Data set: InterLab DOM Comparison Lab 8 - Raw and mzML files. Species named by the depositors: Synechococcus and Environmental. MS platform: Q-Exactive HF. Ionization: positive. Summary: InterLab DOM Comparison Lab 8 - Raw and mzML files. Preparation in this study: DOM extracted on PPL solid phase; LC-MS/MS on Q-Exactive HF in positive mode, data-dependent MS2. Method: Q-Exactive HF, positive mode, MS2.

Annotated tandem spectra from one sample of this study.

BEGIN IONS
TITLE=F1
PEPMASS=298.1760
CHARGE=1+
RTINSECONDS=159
184.1081 65 C8H14N3O2+
197.1173 114 C11H17O3+
220.9408 34
224.1643 36 C13H22NO2+ (loss of CH2N2O2)
252.1231 36 C13H18NO4+ (loss of CH6N2)
266.1507 48 C13H20N3O3+ (loss of CH4O)
280.1175 76
280.1676 100
280.1909 39
298.1781 999 precursor
END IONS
The ion is C14H24N3O4+. This ion alone may not settle the call. (p = 0.96)

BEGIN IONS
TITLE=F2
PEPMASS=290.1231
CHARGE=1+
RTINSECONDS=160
98.0605 42 C5H8NO+
99.0445 999 C5H7O2+
126.0551 30
138.0550 110 C7H8NO2+
144.0655 29
158.1176 41 C8H16NO2+
168.0656 37
198.1126 51 C10H16NO3+ (loss of C2H4O4)
217.0307 38
231.0685 63
END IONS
The ion is C12H20NO7+. (p = 0.98)

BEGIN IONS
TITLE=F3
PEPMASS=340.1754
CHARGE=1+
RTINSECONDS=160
80.0501 89 C5H6N+
88.0398 610 C3H6NO2+
95.0860 86 C7H11+
140.0706 65 C7H10NO2+
175.1118 130 C12H15O+
202.1226 79 C13H16NO+
203.1066 231 C13H15O2+
235.1328 77 C14H19O3+
280.1542 146 C15H22NO4+ (loss of C2H4O2)
340.1748 999 precursor
END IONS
C17H26NO6+; most likely C17H25NO6 as [M+H]+. No structure assigned. (p = 0.86)

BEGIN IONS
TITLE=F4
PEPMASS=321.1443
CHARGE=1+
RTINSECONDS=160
259.1445 76 C15H19N2O2+ (loss of CH2O3)
275.1039 22 C14H15N2O4+ (loss of C2H6O)
277.1557 23 C15H21N2O3+ (loss of CO2)
285.1244 26 C16H17N2O3+ (loss of 2 H2O)
289.1184 89 C15H17N2O4+ (loss of CH4O)
289.1562 21
301.6983 19
303.0997 54
303.1343 175 C16H19N2O4+ (loss of H2O)
321.1463 999 precursor
END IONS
The ion is C16H21N2O5+. (p = 0.99)

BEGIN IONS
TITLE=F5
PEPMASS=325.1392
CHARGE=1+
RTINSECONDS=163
136.0758 120 C8H10NO+
179.0705 83 C10H11O3+
196.0969 104 C10H14NO3+
265.1195 77 C13H17N2O4+ (loss of C2H4O2)
279.1339 91 C14H19N2O4+ (loss of CH2O2)
293.1132 77 C14H17N2O5+ (loss of CH4O)
307.1297 324 C15H19N2O5+ (loss of H2O)
307.1663 85
308.1131 94 C15H18NO6+ (loss of NH3)
325.1400 999 precursor
END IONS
C15H21N2O6+; most likely C15H20N2O6 as [M+H]+. No structure assigned. (p = 0.93).
Possible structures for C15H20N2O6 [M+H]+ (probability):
  COC(=O)C(Cc1ccc(O)cc1)NC(=O)CCC(N)C(=O)O (in silico) 11%
  COC(=O)C(Cc1ccc(O)cc1)NC(=O)C(N)CCC(=O)O (in silico) 5%
  COc1ccc(CC(NC(CCC(N)=O)C(=O)O)C(=O)O)cc1 (in silico) 3%
  none of these 81%

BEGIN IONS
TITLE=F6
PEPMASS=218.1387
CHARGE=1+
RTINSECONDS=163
69.0706 28
87.0446 43 C4H7O2+
96.0813 78 C6H10N+
114.0916 999 C6H12NO+
126.0550 37
132.1020 195 C6H14NO2+ (loss of C4H6O2)
138.0550 47 C7H8NO2+ (loss of C3H12O2)
173.0710 26
200.1281 397 C10H18NO3+ (loss of H2O)
218.1389 266 precursor
END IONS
The ion is C10H20NO4+. (p = 1.00)

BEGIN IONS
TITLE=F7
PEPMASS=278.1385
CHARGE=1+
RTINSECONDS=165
84.0449 60 C4H6NO+
86.0969 45 C5H12N+
126.0551 131 C6H8NO2+
218.1175 48 C13H16NO2+ (loss of C2H4O2)
231.9951 142
246.1124 517 C14H16NO3+ (loss of CH4O)
250.0057 107
260.0916 57
260.1277 101 C15H18NO3+ (loss of H2O)
278.1381 999 precursor
END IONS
The ion is C15H20NO4+. May be an in-source fragment. (p = 0.97)

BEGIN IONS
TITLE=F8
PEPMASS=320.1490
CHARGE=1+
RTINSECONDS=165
110.0967 69 C7H12N+
168.0659 28 C8H10NO3+
202.1230 30 C13H16NO+
230.1539 320 C15H20NO+ (loss of C2H2O4)
258.1488 140 C16H20NO2+ (loss of CH2O3)
276.1591 78 C16H22NO3+ (loss of CO2)
302.1350 35
302.1740 31
302.2109 23
320.1485 999 precursor
END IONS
The ion is C17H22NO5+. (p = 0.98)

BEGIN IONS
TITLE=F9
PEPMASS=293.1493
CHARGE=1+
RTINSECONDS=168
217.1338 34 C13H17N2O+ (loss of C2H4O3)
220.9421 14
247.1083 13 C13H15N2O3+ (loss of C2H6O)
248.1280 17 C14H18NO3+ (loss of CH3NO)
249.1227 12
261.1233 107 C14H17N2O3+ (loss of CH4O)
275.1016 25
275.1390 113 C15H19N2O3+ (loss of H2O)
276.1228 11 C15H18NO4+ (loss of NH3)
293.1492 999 precursor
END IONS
The ion is C15H21N2O4+. (p = 0.99)

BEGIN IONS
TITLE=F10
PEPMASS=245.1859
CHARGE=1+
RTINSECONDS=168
55.0550 48 C4H7+
72.0814 999 C4H10N+
86.0970 306 C5H12N+
146.1176 744 C7H16NO2+ (loss of C5H9NO)
185.1648 45 C10H21N2O+ (loss of C2H4O2)
216.1334 39
245.1859 161 precursor
END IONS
C12H25N2O3+; most likely C12H24N2O3 as [M+H]+. No structure assigned. Likely class: Carboxylic acids and derivatives. (p = 0.99)

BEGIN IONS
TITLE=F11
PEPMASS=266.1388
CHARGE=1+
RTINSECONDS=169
115.0757 126 C6H11O2+
206.1174 51 C12H16NO2+ (loss of C2H4O2)
219.0927 86
220.0964 56 C12H14NO3+ (loss of C2H6O)
234.0754 34
234.1124 120 C13H16NO3+ (loss of CH4O)
248.0918 95
248.1281 999 C14H18NO3+ (loss of H2O)
248.1634 42
266.1383 754 precursor
END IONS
The ion is C14H20NO4+. (p = 1.00)

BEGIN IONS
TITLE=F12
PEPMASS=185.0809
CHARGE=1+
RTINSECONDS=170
79.0548 207 C6H7+
85.0290 385 C4H5O2+
107.0495 389 C7H7O+ (loss of C2H6O3)
121.0650 999 C8H9O+ (loss of CH2O2 + H2O)
125.0599 252 C7H9O2+ (loss of C2H4O2)
139.0754 269 C8H11O2+ (loss of CH2O2)
149.0598 952 C9H9O2+ (loss of 2 H2O)
167.0274 217
167.0703 228 C9H11O3+ (loss of H2O)
185.0809 439 precursor
END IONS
The ion is C9H13O4+. (p = 1.00)

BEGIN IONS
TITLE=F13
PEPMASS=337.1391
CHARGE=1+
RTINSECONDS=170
220.9360 39
277.1192 51 C14H17N2O4+ (loss of C2H4O2)
287.1024 158 C15H15N2O4+ (loss of CH6O2)
287.1392 36
291.1348 73 C15H19N2O4+ (loss of CH2O2)
301.1191 79 C16H17N2O4+ (loss of 2 H2O)
305.1133 170 C15H17N2O5+ (loss of CH4O)
319.1297 190 C16H19N2O5+ (loss of H2O)
319.1658 52
337.1395 999 precursor
END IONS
Best ion formula, uncertain: C16H21N2O6+. (p = 0.81)

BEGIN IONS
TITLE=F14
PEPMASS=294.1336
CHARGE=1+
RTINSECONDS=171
202.1227 103 C13H16NO+ (loss of C2H4O4)
216.9190 120
234.1487 73
247.9675 80
262.1073 376 C14H16NO4+ (loss of CH4O)
262.1432 122
270.9834 121
276.1228 320 C15H18NO4+ (loss of H2O)
276.1952 68
294.1331 999 precursor
END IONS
The ion is C15H20NO5+. (p = 1.00)

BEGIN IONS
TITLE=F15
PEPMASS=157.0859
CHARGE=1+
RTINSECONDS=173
69.0705 51 C5H9+ (loss of C3H4O3)
79.0548 319 C6H7+ (loss of C2H6O3)
93.0703 760 C7H9+ (loss of CH2O2 + H2O)
95.0860 48 C7H11+ (loss of CH2O3)
97.0652 743 C6H9O+ (loss of C2H4O2)
111.0807 580 C7H11O+ (loss of CH2O2)
115.9643 150
121.0649 239 C8H9O+ (loss of 2 H2O)
139.0753 999 C8H11O2+ (loss of H2O)
157.0859 144 precursor
END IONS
The ion is C8H13O3+. (p = 1.00)

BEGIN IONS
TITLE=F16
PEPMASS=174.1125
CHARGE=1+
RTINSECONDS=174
79.0549 72 C6H7+ (loss of C2H9NO3)
93.0704 325
97.0653 312 C6H9O+ (loss of C2H7NO2)
111.0808 353 C7H11O+ (loss of CH5NO2)
121.0650 64 C8H9O+ (loss of 2 H2O + NH3)
139.0754 955 C8H11O2+ (loss of H2O + NH3)
157.0860 999 C8H13O3+ (loss of NH3)
END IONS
Level 3: related to the [M+NH4]+ ion of gamma-Octanolactone, CCCCC1CCC(=O)O1, with +O -H2 (+13.9793 Da). That gives C8H12O3 ([M+NH4]+). Suggests CH2 oxidized to a carbonyl. The formula is firmer than the structure.

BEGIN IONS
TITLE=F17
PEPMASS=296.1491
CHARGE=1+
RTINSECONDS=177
74.0243 55 C2H4NO2+
149.0961 107 C10H13O+
165.0911 141 C10H13O2+
191.1067 83 C12H15O2+
192.1019 62 C11H14NO2+
208.1333 73 C12H18NO2+ (loss of C3H4O3)
223.1329 37 C13H19O3+ (loss of C2H3NO2)
238.1074 97 C12H16NO4+ (loss of C3H6O)
250.1437 227 C14H20NO3+ (loss of CH2O2)
296.1490 999 precursor
END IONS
The ion is C15H22NO5+. (p = 1.00)

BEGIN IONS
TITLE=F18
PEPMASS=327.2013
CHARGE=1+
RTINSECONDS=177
87.0445 33
89.0602 999 C4H9O2+
107.0708 30
133.0860 662 C6H13O3+
177.1122 157 C8H17O4+
216.0182 91
283.1749 29
309.1117 28
309.1470 27
327.2019 256 precursor
END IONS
The ion is C14H31O8+. (p = 1.00)

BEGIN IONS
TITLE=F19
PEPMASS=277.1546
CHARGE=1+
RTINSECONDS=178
70.0658 122 C4H8N+
120.0810 345 C8H10N+
130.0863 999 C6H12NO2+
245.0922 33
277.1545 299 precursor
END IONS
The ion is C15H21N2O3+. Likely class: Carboxylic acids and derivatives. (p = 0.99)

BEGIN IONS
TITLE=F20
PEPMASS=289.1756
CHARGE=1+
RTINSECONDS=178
84.0450 136 C4H6NO+
86.0970 208 C5H12N+
98.0605 271 C5H8NO+
146.1175 218 C7H16NO2+
197.1284 267 C10H17N2O2+ (loss of C3H8O3)
211.1441 345 C11H19N2O2+ (loss of C2H6O3)
257.1283 677
257.1494 184 C12H21N2O4+ (loss of CH4O)
271.1077 397
271.1651 999 C13H23N2O4+ (loss of H2O)
END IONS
C13H25N2O5+; most likely C13H24N2O5 as [M+H]+. No structure assigned. Likely class: Carboxylic acids and derivatives. (p = 0.97).
Possible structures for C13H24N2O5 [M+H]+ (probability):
  COC(=O)CCC(N)C(=O)NC(CC(C)C)C(=O)OC (in silico) 13%
  none of these 87%
